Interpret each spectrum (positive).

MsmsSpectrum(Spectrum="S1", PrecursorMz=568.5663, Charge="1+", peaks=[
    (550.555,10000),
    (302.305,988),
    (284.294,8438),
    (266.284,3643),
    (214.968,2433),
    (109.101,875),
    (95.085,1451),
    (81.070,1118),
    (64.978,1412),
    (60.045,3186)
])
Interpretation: [M+H]+ of C36H73NO3. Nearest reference: Cer 36:0;O2; the fit is partial. Only the total of carbons and double bonds is known.
Assigned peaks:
m/z 550.555 C36H72NO2+
m/z 302.305 C18H40NO2+
m/z 284.294 C18H38NO+
m/z 266.284 C18H36N+
m/z 109.101 C8H13+
m/z 95.085 C7H11+

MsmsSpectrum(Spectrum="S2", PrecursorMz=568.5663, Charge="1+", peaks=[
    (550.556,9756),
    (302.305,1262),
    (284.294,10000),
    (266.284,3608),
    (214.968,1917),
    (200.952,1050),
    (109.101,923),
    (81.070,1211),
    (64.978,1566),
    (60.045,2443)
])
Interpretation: C36H73NO3, [M+H]+: Cer 36:0;O2 or an isomer (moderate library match).
Assigned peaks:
m/z 550.556 C36H72NO2+
m/z 302.305 C18H40NO2+
m/z 284.294 C18H38NO+
m/z 266.284 C18H36N+
m/z 109.101 C8H13+

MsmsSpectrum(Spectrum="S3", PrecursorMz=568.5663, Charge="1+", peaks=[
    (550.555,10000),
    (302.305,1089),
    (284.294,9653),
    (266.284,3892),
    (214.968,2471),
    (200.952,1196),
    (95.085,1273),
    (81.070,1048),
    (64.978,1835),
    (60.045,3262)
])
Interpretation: Level 3: C36H73NO3 | [M+H]+ | Cer 36:0;O2 or isomer.
Assigned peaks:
m/z 550.555 C36H72NO2+
m/z 302.305 C18H40NO2+
m/z 284.294 C18H38NO+
m/z 266.284 C18H36N+
m/z 95.085 C7H11+

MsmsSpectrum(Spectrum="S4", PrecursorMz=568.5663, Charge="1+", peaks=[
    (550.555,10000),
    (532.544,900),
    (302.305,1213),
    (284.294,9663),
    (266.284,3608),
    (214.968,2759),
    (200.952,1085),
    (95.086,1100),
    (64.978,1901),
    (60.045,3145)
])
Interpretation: [M+H]+ of C36H73NO3. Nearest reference: Cer 36:0;O2; the fit is partial. Only the total of carbons and double bonds is known.
Assigned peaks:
m/z 550.555 C36H72NO2+
m/z 532.544 C36H70NO+
m/z 302.305 C18H40NO2+
m/z 284.294 C18H38NO+
m/z 266.284 C18H36N+
m/z 95.086 C7H11+

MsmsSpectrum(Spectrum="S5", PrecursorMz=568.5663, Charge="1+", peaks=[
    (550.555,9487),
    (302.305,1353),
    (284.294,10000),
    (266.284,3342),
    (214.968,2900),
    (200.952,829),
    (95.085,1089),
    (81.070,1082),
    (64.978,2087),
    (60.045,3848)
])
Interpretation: [M+H]+ of C36H73NO3. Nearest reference: Cer 36:0;O2; the fit is partial.
Assigned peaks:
m/z 550.555 C36H72NO2+
m/z 302.305 C18H40NO2+
m/z 284.294 C18H38NO+
m/z 266.284 C18H36N+
m/z 95.085 C7H11+

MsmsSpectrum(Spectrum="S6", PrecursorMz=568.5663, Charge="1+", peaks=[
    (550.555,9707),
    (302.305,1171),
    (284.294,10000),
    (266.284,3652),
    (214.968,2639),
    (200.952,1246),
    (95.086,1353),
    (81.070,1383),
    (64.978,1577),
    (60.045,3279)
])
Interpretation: Level 3: C36H73NO3 | [M+H]+ | Cer 36:0;O2 or isomer. Sum composition; the individual chains are not resolved.
Assigned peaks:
m/z 550.555 C36H72NO2+
m/z 302.305 C18H40NO2+
m/z 284.294 C18H38NO+
m/z 266.284 C18H36N+
m/z 95.086 C7H11+

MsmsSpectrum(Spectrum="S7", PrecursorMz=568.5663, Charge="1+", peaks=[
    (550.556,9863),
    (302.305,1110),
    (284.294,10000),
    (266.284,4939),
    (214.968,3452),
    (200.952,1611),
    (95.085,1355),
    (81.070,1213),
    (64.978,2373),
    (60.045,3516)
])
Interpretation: Tentative: Cer 36:0;O2 (C36H73NO3, [M+H]+).
Assigned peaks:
m/z 550.556 C36H72NO2+
m/z 302.305 C18H40NO2+
m/z 284.294 C18H38NO+
m/z 266.284 C18H36N+
m/z 95.085 C7H11+

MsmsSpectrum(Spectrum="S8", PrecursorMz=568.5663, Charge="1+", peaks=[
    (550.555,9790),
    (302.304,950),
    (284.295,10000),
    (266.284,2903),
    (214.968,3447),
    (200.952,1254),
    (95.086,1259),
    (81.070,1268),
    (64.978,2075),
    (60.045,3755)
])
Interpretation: [M+H]+ of C36H73NO3. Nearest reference: Cer 36:0;O2; the fit is partial.
Assigned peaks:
m/z 550.555 C36H72NO2+
m/z 302.304 C18H40NO2+
m/z 284.295 C18H38NO+
m/z 266.284 C18H36N+
m/z 95.086 C7H11+

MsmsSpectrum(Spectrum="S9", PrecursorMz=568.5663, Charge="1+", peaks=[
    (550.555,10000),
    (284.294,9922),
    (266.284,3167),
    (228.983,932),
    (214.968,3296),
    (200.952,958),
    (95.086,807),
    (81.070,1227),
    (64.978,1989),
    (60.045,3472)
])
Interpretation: Tentative: Cer 36:0;O2 (C36H73NO3, [M+H]+).
Assigned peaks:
m/z 550.555 C36H72NO2+
m/z 284.294 C18H38NO+
m/z 266.284 C18H36N+
m/z 95.086 C7H11+

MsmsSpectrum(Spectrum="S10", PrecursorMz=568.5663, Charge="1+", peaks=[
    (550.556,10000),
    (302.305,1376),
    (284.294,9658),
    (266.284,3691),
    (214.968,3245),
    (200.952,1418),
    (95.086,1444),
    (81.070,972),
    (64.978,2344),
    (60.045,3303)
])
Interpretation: [M+H]+ of C36H73NO3. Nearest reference: Cer 36:0;O2; the fit is partial.
Assigned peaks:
m/z 550.556 C36H72NO2+
m/z 302.305 C18H40NO2+
m/z 284.294 C18H38NO+
m/z 266.284 C18H36N+
m/z 95.086 C7H11+

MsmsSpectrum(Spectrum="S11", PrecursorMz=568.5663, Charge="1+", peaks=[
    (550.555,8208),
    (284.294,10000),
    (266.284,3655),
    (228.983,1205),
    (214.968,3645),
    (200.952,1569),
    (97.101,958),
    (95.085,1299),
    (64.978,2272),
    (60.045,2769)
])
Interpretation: Level 3: C36H73NO3 | [M+H]+ | Cer 36:0;O2 or isomer.
Assigned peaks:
m/z 550.555 C36H72NO2+
m/z 284.294 C18H38NO+
m/z 266.284 C18H36N+
m/z 97.101 C7H13+
m/z 95.085 C7H11+

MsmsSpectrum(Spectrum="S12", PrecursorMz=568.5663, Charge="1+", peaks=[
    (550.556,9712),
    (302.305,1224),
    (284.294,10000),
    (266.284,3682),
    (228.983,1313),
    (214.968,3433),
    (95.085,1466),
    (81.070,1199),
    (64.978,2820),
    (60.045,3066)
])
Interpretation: [M+H]+ of C36H73NO3. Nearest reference: Cer 36:0;O2; the fit is partial. Sum composition; the individual chains are not resolved.
Assigned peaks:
m/z 550.556 C36H72NO2+
m/z 302.305 C18H40NO2+
m/z 284.294 C18H38NO+
m/z 266.284 C18H36N+
m/z 95.085 C7H11+

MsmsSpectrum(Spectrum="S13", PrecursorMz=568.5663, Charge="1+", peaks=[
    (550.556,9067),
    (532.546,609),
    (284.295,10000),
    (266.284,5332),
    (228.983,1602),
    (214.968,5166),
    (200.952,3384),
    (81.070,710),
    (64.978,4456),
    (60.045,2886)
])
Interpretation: [M+H]+ of C36H73NO3. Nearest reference: Cer 36:0;O2; the fit is partial.
Assigned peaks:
m/z 550.556 C36H72NO2+
m/z 532.546 C36H70NO+
m/z 284.295 C18H38NO+
m/z 266.284 C18H36N+

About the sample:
Mass spectrometer: Q Exactive
Preparation in this study: Q Exactive LC-MS/MS of sphingolipid standards and a Bacteroides extract at stepped collision energies of 10 to 50.
Method: MS/MS collision energy 30
Material: C18 dihydroceramide d18:0/18:0 standard
Run type: standard
Project: Analysis of sphingolipids produced by commensal Bacteroides
MassIVE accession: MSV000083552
